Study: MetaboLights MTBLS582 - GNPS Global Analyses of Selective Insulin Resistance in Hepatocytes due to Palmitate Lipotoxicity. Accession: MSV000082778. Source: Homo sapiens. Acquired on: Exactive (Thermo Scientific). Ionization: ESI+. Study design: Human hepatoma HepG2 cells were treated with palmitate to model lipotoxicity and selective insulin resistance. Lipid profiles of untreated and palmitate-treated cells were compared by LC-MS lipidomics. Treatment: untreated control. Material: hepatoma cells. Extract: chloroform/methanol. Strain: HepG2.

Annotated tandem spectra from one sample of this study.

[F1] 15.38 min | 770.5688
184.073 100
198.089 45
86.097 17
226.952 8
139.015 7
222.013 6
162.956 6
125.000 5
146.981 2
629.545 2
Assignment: Best ion formula, uncertain: C43H81NO8P+.
Assigned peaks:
  86.097: C5H12N+
  125.000: C2H6O4P+
  139.015: C3H8O4P+
  184.073: C5H15NO4P+
  198.089: C6H17NO4P+

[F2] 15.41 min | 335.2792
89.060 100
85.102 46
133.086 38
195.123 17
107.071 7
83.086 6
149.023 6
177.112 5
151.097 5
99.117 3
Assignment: Ion formula C18H39O5+; adduct and structure open.
Assigned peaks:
  83.086: C6H11+
  85.102: C6H13+
  107.071: C4H11O3+
  151.097: C6H15O4+
  195.123: C8H19O5+

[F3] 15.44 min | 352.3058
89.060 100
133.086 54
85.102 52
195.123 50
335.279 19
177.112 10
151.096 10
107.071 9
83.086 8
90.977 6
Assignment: C18H42NO5+; most likely C18H38O5 as [M+NH4]+. No structure assigned.
Ranked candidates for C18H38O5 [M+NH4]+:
  2-[2-[2-(2-decoxyethoxy)ethoxy]ethoxy]ethanol, CCCCCCCCCCOCCOCCOCCOCCO: 20%
  2-[2-[2-[2-(8-methylnonoxy)ethoxy]ethoxy]ethoxy]ethanol, CC(C)CCCCCCCOCCOCCOCCOCCO: 5%
  not listed: 75%
Assigned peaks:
  83.086: C6H11+
  85.102: C6H13+
  107.071: C4H11O3+
  151.096: C6H15O4+
  195.123: C8H19O5+

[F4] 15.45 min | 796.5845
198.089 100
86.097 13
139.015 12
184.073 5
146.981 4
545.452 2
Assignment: Best ion formula, uncertain: C45H83NO8P+.
Assigned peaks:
  86.097: C5H12N+
  139.015: C3H8O4P+
  184.073: C5H15NO4P+
  198.089: C6H17NO4P+

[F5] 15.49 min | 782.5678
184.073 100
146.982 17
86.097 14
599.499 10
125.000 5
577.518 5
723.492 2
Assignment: Ion formula C42H82NNaO8P+; adduct and structure open. Class: Glycerophospholipids.
Assigned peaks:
  86.097: C5H12N+
  146.982: C2H5NaO4P+
  577.518: C35H70NaO4+

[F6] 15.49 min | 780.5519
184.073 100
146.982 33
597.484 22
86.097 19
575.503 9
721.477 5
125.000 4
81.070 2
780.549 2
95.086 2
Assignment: Ion formula C42H80NNaO8P+; adduct and structure open.
Assigned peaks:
  86.097: C5H12N+
  146.982: C2H5NaO4P+
  575.503: C35H68NaO4+
  780.549: C42H80NNaO8P+ (precursor)

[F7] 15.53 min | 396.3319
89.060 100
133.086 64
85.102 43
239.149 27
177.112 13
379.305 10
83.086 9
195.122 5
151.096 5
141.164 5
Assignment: C20H46NO6+; most likely C20H42O6 as [M+NH4]+. No structure assigned. Class: Organooxygen compounds.
Ranked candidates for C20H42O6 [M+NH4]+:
  2-[2-[2-[2-(2-decoxyethoxy)ethoxy]ethoxy]ethoxy]ethanol, CCCCCCCCCCOCCOCCOCCOCCOCCO: 52%
  CCCCC(C)CCCCOCCOCCOCCOCCOCCO: 6%
  CCCCCCC(C)CCOCCOCCOCCOCCOCCO: 5%
  CC(C)CCCCCCCOCCOCCOCCOCCOCCO: 4%
  CCCCCC(C)CCCOCCOCCOCCOCCOCCO: 4%
  not listed: 29%
Assigned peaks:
  83.086: C6H11+
  85.102: C6H13+
  89.060: C4H9O2+
  133.086: C6H13O3+
  141.164: C10H21+
  177.112: C8H17O4+

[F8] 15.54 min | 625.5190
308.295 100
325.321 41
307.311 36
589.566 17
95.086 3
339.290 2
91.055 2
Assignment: Unknown.

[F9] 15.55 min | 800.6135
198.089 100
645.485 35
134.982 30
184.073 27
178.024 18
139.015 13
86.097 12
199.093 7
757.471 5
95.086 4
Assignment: No confident match or formula.

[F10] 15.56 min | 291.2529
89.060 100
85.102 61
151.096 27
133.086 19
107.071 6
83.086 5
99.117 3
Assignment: C16H35O4+; most likely C16H34O4 as [M+H]+. No structure assigned.
Ranked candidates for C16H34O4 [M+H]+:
  2-[2-(2-decoxyethoxy)ethoxy]ethanol, CCCCCCCCCCOCCOCCOCCO: 30%
  2-[2-[2-(8-methylnonoxy)ethoxy]ethoxy]ethanol, CC(C)CCCCCCCOCCOCCOCCO: 16%
  2-[2-[2-(7-methylnonoxy)ethoxy]ethoxy]ethanol, CCC(C)CCCCCCOCCOCCOCCO: 6%
  2-[2-[2-(3-methylnonoxy)ethoxy]ethoxy]ethanol, CCCCCCC(C)CCOCCOCCOCCO: 6%
  not listed: 42%
Assigned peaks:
  83.086: C6H11+
  85.102: C6H13+
  107.071: C4H11O3+
  151.096: C6H15O4+

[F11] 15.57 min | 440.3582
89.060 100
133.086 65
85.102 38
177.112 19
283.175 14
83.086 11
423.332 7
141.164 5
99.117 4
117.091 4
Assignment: C22H50NO7+; most likely C22H46O7 as [M+NH4]+. No structure assigned.
Ranked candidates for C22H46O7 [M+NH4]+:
  CCCCCCCCCCOCCOCCOCCOCCOCCOCCO: 45%
  CC(C)CCCCCCCOCCOCCOCCOCCOCCOCCO: 6%
  not listed: 49%
Assigned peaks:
  83.086: C6H11+
  85.102: C6H13+
  89.060: C4H9O2+
  99.117: C7H15+
  117.091: C6H13O2+
  133.086: C6H13O3+
  141.164: C10H21+
  177.112: C8H17O4+
  423.332: C22H47O7+ (loss of NH3)

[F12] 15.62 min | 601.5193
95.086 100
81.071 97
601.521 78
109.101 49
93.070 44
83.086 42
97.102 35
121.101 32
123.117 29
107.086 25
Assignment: C39H69O4+; most likely C39H70O5 as [M+H-H2O]+. No structure assigned.
Assigned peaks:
  81.071: C6H9+
  83.086: C6H11+
  93.070: C7H9+
  95.086: C7H11+
  97.102: C7H13+
  107.086: C8H11+
  109.101: C8H13+
  121.101: C9H13+
  123.117: C9H15+
  601.521: C39H69O4+ (precursor)

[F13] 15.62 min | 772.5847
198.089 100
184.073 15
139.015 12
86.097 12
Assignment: Ion formula C43H83NO8P+; adduct and structure open.
Assigned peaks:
  86.097: C5H12N+
  139.015: C3H8O4P+
  184.073: C5H15NO4P+
  198.089: C6H17NO4P+

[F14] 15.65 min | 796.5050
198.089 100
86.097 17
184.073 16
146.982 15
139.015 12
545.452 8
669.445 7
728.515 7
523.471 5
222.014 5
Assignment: Unknown.

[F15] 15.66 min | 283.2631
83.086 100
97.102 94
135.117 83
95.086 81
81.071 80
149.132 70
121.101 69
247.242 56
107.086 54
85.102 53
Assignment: Ion formula C18H35O2+; adduct and structure open. May be an in-source fragment.
Assigned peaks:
  81.071: C6H9+
  83.086: C6H11+
  85.102: C6H13+
  95.086: C7H11+
  97.102: C7H13+
  107.086: C8H11+
  121.101: C9H13+
  135.117: C10H15+
  149.132: C11H17+

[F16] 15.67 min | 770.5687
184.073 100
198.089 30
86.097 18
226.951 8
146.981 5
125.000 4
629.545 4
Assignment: Best ion formula, uncertain: C43H81NO8P+.
Assigned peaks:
  86.097: C5H12N+
  125.000: C2H6O4P+
  184.073: C5H15NO4P+
  198.089: C6H17NO4P+

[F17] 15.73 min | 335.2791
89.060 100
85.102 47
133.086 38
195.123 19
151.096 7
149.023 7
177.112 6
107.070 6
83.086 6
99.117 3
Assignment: C18H39O5+; most likely C18H38O5 as [M+H]+. No structure assigned.
Ranked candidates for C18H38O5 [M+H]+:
  2-[2-[2-(2-decoxyethoxy)ethoxy]ethoxy]ethanol, CCCCCCCCCCOCCOCCOCCOCCO: 30%
  2-[2-[2-[2-(3-methylnonoxy)ethoxy]ethoxy]ethoxy]ethanol, CCCCCCC(C)CCOCCOCCOCCOCCO: 7%
  2-[2-[2-[2-(8-methylnonoxy)ethoxy]ethoxy]ethoxy]ethanol, CC(C)CCCCCCCOCCOCCOCCOCCO: 6%
  2-[2-[2-[2-(7-methylnonoxy)ethoxy]ethoxy]ethoxy]ethanol, CCC(C)CCCCCCOCCOCCOCCOCCO: 3%
  not listed: 54%
Assigned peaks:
  83.086: C6H11+
  85.102: C6H13+
  107.070: C4H11O3+
  151.096: C6H15O4+
  195.123: C8H19O5+

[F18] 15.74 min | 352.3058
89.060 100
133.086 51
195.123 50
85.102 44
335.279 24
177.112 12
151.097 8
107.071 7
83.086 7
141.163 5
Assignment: C18H42NO5+; most likely C18H38O5 as [M+NH4]+. No structure assigned.
Ranked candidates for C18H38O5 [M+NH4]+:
  2-[2-[2-(2-decoxyethoxy)ethoxy]ethoxy]ethanol, CCCCCCCCCCOCCOCCOCCOCCO: 20%
  2-[2-[2-[2-(8-methylnonoxy)ethoxy]ethoxy]ethoxy]ethanol, CC(C)CCCCCCCOCCOCCOCCOCCO: 5%
  not listed: 75%
Assigned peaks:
  83.086: C6H11+
  85.102: C6H13+
  107.071: C4H11O3+
  151.097: C6H15O4+
  195.123: C8H19O5+

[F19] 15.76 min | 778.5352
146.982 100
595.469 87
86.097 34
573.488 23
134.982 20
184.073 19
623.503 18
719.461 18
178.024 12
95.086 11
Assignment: C42H78NNaO8P+; most likely C42H78NO8P as [M+Na]+. No structure assigned. Class: Glycerophospholipids.
Assigned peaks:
  86.097: C5H12N+
  95.086: C7H11+
  134.982: CH5NaO4P+
  146.982: C2H5NaO4P+
  178.024: C3H10NNaO4P+

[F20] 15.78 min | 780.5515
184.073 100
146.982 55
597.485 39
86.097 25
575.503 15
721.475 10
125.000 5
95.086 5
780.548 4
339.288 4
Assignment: Ion formula C42H80NNaO8P+; adduct and structure open.
Assigned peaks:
  86.097: C5H12N+
  95.086: C7H11+
  146.982: C2H5NaO4P+
  575.503: C35H68NaO4+
  780.548: C42H80NNaO8P+ (precursor)

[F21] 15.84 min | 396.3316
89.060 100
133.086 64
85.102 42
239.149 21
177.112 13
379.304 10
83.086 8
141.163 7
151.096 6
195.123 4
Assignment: C20H46NO6+; most likely C20H42O6 as [M+NH4]+. No structure assigned.
Ranked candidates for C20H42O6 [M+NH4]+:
  2-[2-[2-[2-(2-decoxyethoxy)ethoxy]ethoxy]ethoxy]ethanol, CCCCCCCCCCOCCOCCOCCOCCOCCO: 52%
  CCCCC(C)CCCCOCCOCCOCCOCCOCCO: 6%
  CCCCCCC(C)CCOCCOCCOCCOCCOCCO: 5%
  CC(C)CCCCCCCOCCOCCOCCOCCOCCO: 4%
  CCCCCC(C)CCCOCCOCCOCCOCCOCCO: 4%
  not listed: 29%
Assigned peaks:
  83.086: C6H11+
  85.102: C6H13+
  89.060: C4H9O2+
  133.086: C6H13O3+
  141.163: C10H21+
  151.096: C6H15O4+
  177.112: C8H17O4+
  195.123: C8H19O5+

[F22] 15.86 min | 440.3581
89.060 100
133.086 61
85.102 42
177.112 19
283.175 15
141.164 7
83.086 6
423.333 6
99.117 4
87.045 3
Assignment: C22H50NO7+; most likely C22H46O7 as [M+NH4]+. No structure assigned.
Ranked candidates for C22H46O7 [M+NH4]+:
  CCCCCCCCCCOCCOCCOCCOCCOCCOCCO: 45%
  CC(C)CCCCCCCOCCOCCOCCOCCOCCOCCO: 6%
  not listed: 49%
Assigned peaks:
  83.086: C6H11+
  85.102: C6H13+
  89.060: C4H9O2+
  133.086: C6H13O3+
  141.164: C10H21+
  177.112: C8H17O4+
  423.333: C22H47O7+ (loss of NH3)

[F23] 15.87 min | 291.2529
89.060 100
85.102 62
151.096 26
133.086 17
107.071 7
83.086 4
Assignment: C16H35O4+; most likely C16H34O4 as [M+H]+. No structure assigned.
Ranked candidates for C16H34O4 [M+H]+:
  2-[2-(2-decoxyethoxy)ethoxy]ethanol, CCCCCCCCCCOCCOCCOCCO: 30%
  2-[2-[2-(8-methylnonoxy)ethoxy]ethoxy]ethanol, CC(C)CCCCCCCOCCOCCOCCO: 16%
  2-[2-[2-(7-methylnonoxy)ethoxy]ethoxy]ethanol, CCC(C)CCCCCCOCCOCCOCCO: 6%
  2-[2-[2-(3-methylnonoxy)ethoxy]ethoxy]ethanol, CCCCCCC(C)CCOCCOCCOCCO: 6%
  not listed: 42%
Assigned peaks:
  83.086: C6H11+
  85.102: C6H13+
  107.071: C4H11O3+
  151.096: C6H15O4+

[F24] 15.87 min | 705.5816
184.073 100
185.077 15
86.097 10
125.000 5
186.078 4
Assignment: No annotation.

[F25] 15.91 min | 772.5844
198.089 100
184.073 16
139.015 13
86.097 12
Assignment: Ion formula C43H83NO8P+; adduct and structure open. Class: Glycerophospholipids.
Assigned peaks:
  86.097: C5H12N+
  139.015: C3H8O4P+
  184.073: C5H15NO4P+
  198.089: C6H17NO4P+

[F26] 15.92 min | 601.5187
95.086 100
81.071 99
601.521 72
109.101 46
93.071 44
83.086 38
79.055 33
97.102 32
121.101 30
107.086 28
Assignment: C39H69O4+; most likely C39H70O5 as [M+H-H2O]+. No structure assigned.
Assigned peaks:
  79.055: C6H7+
  81.071: C6H9+
  83.086: C6H11+
  93.071: C7H9+
  95.086: C7H11+
  97.102: C7H13+
  107.086: C8H11+
  109.101: C8H13+
  121.101: C9H13+
  601.521: C39H69O4+ (precursor)

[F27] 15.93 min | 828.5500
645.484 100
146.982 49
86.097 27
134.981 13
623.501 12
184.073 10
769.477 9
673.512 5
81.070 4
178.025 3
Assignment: C46H80NNaO8P+; most likely C46H80NO8P as [M+Na]+. No structure assigned. Class: Glycerophospholipids.
Assigned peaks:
  81.070: C6H9+
  86.097: C5H12N+
  134.981: CH5NaO4P+
  146.982: C2H5NaO4P+
  184.073: C9H12O4+•
  645.484: C34H71NaO7P+

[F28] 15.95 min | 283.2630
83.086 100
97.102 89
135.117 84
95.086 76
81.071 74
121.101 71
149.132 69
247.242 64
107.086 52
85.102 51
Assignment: Ion formula C18H35O2+; adduct and structure open. May be an in-source fragment.
Assigned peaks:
  81.071: C6H9+
  83.086: C6H11+
  85.102: C6H13+
  95.086: C7H11+
  97.102: C7H13+
  107.086: C8H11+
  121.101: C9H13+
  135.117: C10H15+
  149.132: C11H17+

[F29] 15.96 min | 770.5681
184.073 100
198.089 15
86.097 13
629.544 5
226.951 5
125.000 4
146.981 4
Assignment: Ion formula C43H81NO8P+; adduct and structure open.
Assigned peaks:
  86.097: C5H12N+
  125.000: C2H6O4P+
  184.073: C5H15NO4P+
  198.089: C6H17NO4P+

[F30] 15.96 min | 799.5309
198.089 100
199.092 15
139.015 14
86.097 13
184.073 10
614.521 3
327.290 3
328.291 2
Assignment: Unassigned.

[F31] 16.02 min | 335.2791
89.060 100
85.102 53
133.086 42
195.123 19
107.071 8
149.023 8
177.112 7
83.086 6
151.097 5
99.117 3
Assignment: Ion formula C18H39O5+; adduct and structure open.
Assigned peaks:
  83.086: C6H11+
  85.102: C6H13+
  107.071: C4H11O3+
  151.097: C6H15O4+
  195.123: C8H19O5+

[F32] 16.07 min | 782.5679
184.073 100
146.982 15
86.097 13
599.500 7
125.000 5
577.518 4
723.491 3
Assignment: Ion formula C42H82NNaO8P+; adduct and structure open.
Assigned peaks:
  86.097: C5H12N+
  146.982: C2H5NaO4P+

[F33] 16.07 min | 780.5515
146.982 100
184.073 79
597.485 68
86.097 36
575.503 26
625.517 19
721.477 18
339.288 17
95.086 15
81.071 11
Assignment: C42H80NNaO8P+; most likely C42H80NO8P as [M+Na]+. No structure assigned. Class: Glycerophospholipids.
Assigned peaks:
  81.071: C6H9+
  86.097: C5H12N+
  95.086: C7H11+
  146.982: C2H5NaO4P+
  339.288: C19H40NaO3+
  575.503: C35H68NaO4+

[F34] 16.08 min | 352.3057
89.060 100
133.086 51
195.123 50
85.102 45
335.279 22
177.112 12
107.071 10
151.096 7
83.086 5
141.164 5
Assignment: C18H42NO5+; most likely C18H38O5 as [M+NH4]+. No structure assigned.
Ranked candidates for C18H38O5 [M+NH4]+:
  2-[2-[2-(2-decoxyethoxy)ethoxy]ethoxy]ethanol, CCCCCCCCCCOCCOCCOCCOCCO: 20%
  2-[2-[2-[2-(8-methylnonoxy)ethoxy]ethoxy]ethoxy]ethanol, CC(C)CCCCCCCOCCOCCOCCOCCO: 5%
  not listed: 75%
Assigned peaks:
  83.086: C6H11+
  85.102: C6H13+
  107.071: C4H11O3+
  141.164: C10H21+
  151.096: C6H15O4+
  195.123: C8H19O5+

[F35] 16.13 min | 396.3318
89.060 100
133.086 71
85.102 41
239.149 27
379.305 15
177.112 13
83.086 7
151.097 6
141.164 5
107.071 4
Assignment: C20H46NO6+; most likely C20H42O6 as [M+NH4]+. No structure assigned.
Ranked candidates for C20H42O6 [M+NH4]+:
  2-[2-[2-[2-(2-decoxyethoxy)ethoxy]ethoxy]ethoxy]ethanol, CCCCCCCCCCOCCOCCOCCOCCOCCO: 52%
  CCCCC(C)CCCCOCCOCCOCCOCCOCCO: 6%
  CCCCCCC(C)CCOCCOCCOCCOCCOCCO: 5%
  CC(C)CCCCCCCOCCOCCOCCOCCOCCO: 4%
  CCCCCC(C)CCCOCCOCCOCCOCCOCCO: 4%
  not listed: 29%
Assigned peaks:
  83.086: C6H11+
  85.102: C6H13+
  89.060: C4H9O2+
  107.071: C4H11O3+
  133.086: C6H13O3+
  141.164: C10H21+
  151.097: C6H15O4+
  177.112: C8H17O4+

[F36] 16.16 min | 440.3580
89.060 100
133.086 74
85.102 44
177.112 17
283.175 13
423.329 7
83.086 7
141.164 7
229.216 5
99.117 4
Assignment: C22H50NO7+; most likely C22H46O7 as [M+NH4]+. No structure assigned. Class: Organooxygen compounds.
Ranked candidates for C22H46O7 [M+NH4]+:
  CCCCCCCCCCOCCOCCOCCOCCOCCOCCO: 45%
  CC(C)CCCCCCCOCCOCCOCCOCCOCCOCCO: 6%
  not listed: 49%
Assigned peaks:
  83.086: C6H11+
  85.102: C6H13+
  89.060: C4H9O2+
  133.086: C6H13O3+
  141.164: C10H21+
  177.112: C8H17O4+
  283.175: C12H27O7+

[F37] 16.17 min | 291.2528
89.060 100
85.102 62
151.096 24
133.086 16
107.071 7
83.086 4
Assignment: C16H35O4+; most likely C16H34O4 as [M+H]+. No structure assigned.
Ranked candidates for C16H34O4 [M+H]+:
  2-[2-(2-decoxyethoxy)ethoxy]ethanol, CCCCCCCCCCOCCOCCOCCO: 30%
  2-[2-[2-(8-methylnonoxy)ethoxy]ethoxy]ethanol, CC(C)CCCCCCCOCCOCCOCCO: 16%
  2-[2-[2-(7-methylnonoxy)ethoxy]ethoxy]ethanol, CCC(C)CCCCCCOCCOCCOCCO: 6%
  2-[2-[2-(3-methylnonoxy)ethoxy]ethoxy]ethanol, CCCCCCC(C)CCOCCOCCOCCO: 6%
  not listed: 42%
Assigned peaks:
  85.102: C6H13+
  107.071: C4H11O3+
  151.096: C6H15O4+

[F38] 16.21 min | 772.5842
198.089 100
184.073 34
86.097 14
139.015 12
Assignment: Ion formula C43H83NO8P+; adduct and structure open. Class: Glycerophospholipids.
Ranked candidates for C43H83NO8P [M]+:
  CCCCCC=CCC=CCCCCCCCC(=O)OC(COC(=O)CCCCCCCCCCCCCCC)COP(=O)(OC)OCC[N+](C)(C)C (in silico): 16%
  not listed: 84%
Assigned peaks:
  86.097: C5H12N+
  139.015: C3H8O4P+
  184.073: C5H15NO4P+
  198.089: C6H17NO4P+
